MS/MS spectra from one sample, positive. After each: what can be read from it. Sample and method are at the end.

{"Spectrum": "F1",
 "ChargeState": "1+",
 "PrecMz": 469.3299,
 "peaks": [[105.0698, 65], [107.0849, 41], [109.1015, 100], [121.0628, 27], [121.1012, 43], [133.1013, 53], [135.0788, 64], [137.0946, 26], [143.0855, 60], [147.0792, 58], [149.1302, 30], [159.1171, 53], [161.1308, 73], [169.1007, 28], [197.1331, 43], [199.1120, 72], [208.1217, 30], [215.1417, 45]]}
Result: The ion is C30H45O4+. Estimated probability 0.99. Observed at 9.4 min.
Peak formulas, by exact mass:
  105.0698 = C8H9+
  107.0849 = C8H11+
  109.1015 = C8H13+
  135.0788 = C9H11O+
  137.0946 = C9H13O+
  143.0855 = C11H11+
  147.0792 = C10H11O+
  161.1308 = C12H17+
  169.1007 = C13H13+
  215.1417 = C15H19O+

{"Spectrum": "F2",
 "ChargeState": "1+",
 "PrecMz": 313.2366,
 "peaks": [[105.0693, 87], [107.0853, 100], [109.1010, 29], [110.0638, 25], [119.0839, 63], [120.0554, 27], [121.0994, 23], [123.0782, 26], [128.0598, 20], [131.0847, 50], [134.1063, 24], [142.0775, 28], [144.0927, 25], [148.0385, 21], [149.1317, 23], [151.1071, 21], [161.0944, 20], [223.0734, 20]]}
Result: The ion is C18H33O4+. Estimated probability 0.91. Observed at 9.2 min.
Peak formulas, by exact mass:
  105.0693 = C8H9+
  107.0853 = C8H11+
  109.1010 = C8H13+
  120.0554 = C8H8O+•
  131.0847 = C10H11+
  142.0775 = C11H10+•
  144.0927 = C11H12+•
  149.1317 = C11H17+
  161.0944 = C11H13O+

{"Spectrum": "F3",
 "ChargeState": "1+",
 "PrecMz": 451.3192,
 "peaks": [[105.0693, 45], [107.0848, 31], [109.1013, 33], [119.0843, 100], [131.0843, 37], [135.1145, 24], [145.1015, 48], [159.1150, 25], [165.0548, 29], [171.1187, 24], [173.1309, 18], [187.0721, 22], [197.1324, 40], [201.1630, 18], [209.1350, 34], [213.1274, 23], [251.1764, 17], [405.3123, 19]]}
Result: The ion is C30H43O3+. Estimated probability 0.92. Observed at 9.4 min.
Peak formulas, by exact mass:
  105.0693 = C8H9+
  107.0848 = C8H11+
  109.1013 = C8H13+
  119.0843 = C9H11+
  131.0843 = C10H11+
  173.1309 = C13H17+
  197.1324 = C15H17+
  201.1630 = C15H21+
  405.3123 = C29H41O+ (CH2O2 lost)

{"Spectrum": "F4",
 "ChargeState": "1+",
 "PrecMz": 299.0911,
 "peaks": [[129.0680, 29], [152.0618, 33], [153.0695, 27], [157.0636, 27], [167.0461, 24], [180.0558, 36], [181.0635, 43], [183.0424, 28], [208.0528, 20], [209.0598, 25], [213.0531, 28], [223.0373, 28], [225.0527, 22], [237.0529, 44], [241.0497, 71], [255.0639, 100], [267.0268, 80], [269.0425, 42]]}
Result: C17H15O5+; most likely C17H14O5 as [M+H]+. No structure assigned. Estimated probability 0.96. Observed at 9.1 min.
Peak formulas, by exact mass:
  152.0618 = C12H8+•
  153.0695 = C12H9+
  157.0636 = C11H9O+
  180.0558 = C13H8O+•
  181.0635 = C13H9O+
  183.0424 = C12H7O2+
  213.0531 = C13H9O3+ (C4H6O2 lost)
  225.0527 = C14H9O3+ (C3H6O2 lost)
  237.0529 = C15H9O3+ (C2H6O2 lost)
  255.0639 = C15H11O4+ (C2H4O lost)
  269.0425 = C15H9O5+ (C2H6 lost)

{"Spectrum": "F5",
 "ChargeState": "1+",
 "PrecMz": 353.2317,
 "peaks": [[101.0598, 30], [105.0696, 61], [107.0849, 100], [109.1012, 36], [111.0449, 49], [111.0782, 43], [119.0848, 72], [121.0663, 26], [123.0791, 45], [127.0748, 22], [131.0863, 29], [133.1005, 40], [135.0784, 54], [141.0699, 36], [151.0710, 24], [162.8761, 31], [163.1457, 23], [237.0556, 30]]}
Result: The ion is C20H33O5+. Estimated probability 0.95. Observed at 9.0 min.
Peak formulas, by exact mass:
  101.0598 = C5H9O2+
  105.0696 = C8H9+
  107.0849 = C8H11+
  109.1012 = C8H13+
  119.0848 = C9H11+
  123.0791 = C8H11O+
  127.0748 = C7H11O2+
  141.0699 = C11H9+

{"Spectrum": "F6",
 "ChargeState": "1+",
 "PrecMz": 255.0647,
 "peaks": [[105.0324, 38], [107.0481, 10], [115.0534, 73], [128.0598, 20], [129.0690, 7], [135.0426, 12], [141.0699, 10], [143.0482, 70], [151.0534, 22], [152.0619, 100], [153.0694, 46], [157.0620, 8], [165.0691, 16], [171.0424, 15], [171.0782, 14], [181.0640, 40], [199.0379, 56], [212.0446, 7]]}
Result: The ion is C15H11O4+. Estimated probability 1.00. Observed at 9.7 min.
Peak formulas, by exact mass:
  105.0324 = C7H5O+
  107.0481 = C7H7O+
  115.0534 = C9H7+
  135.0426 = C8H7O2+
  141.0699 = C11H9+
  143.0482 = C10H7O+
  151.0534 = C12H7+
  152.0619 = C12H8+•
  153.0694 = C12H9+
  165.0691 = C13H9+ (C2H2O4 lost)
  171.0424 = C11H7O2+ (C4H4O2 lost)
  181.0640 = C13H9O+ (C2H2O3 lost)
  199.0379 = C12H7O3+ (C3H4O lost)

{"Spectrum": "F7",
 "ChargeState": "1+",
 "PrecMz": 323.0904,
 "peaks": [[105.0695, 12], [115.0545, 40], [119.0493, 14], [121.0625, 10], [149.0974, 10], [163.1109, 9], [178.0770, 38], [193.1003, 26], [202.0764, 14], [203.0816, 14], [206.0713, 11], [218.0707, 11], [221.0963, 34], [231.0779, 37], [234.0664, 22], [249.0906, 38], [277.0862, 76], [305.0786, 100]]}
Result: C19H15O5+; most likely C19H14O5 as [M+H]+. No structure assigned. Estimated probability 0.93. Observed at 9.7 min.
Structure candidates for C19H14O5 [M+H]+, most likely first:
  0.31 Tetrangomycin, CC1(O)CC(=O)c2c(ccc3c2C(=O)c2cccc(O)c2C3=O)C1
  0.06 CC1(C)C(=O)C=Cc2c1ccc1c2C(=O)C(=O)c2c(CO)coc2-1
  0.63 something else
Peak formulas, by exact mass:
  105.0695 = C8H9+
  115.0545 = C9H7+
  119.0493 = C8H7O+
  178.0770 = C14H10+•
  193.1003 = C15H13+
  202.0764 = C16H10+•
  206.0713 = C15H10O+•
  218.0707 = C16H10O+•
  234.0664 = C16H10O2+•
  249.0906 = C17H13O2+ (C2H2O3 lost)
  305.0786 = C19H13O4+ (H2O lost)

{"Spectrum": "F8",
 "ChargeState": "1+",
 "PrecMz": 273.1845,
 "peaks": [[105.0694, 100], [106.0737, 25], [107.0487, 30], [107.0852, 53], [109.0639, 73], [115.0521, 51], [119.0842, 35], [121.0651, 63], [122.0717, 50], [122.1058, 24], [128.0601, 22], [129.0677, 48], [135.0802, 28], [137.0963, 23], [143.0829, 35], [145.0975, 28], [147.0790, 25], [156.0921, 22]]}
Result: The ion is C18H25O2+. Estimated probability 0.95. Observed at 9.1 min.
Peak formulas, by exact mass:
  105.0694 = C8H9+
  107.0487 = C7H7O+
  107.0852 = C8H11+
  109.0639 = C7H9O+
  119.0842 = C9H11+
  121.0651 = C8H9O+
  122.0717 = C8H10O+•
  135.0802 = C9H11O+
  137.0963 = C9H13O+
  147.0790 = C10H11O+
  156.0921 = C12H12+•

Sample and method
Organism or sample type: Oldenlandia diffusa
MS platform: 6545 Q-TOF LC/MS
Preparation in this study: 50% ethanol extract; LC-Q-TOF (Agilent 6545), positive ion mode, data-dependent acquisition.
Material: herbal medicine (traditional Chinese medicine) extract
Extract: 50% ethanol
Study: TCM BHSSC 50% EtOH extract Positive ion data
Repository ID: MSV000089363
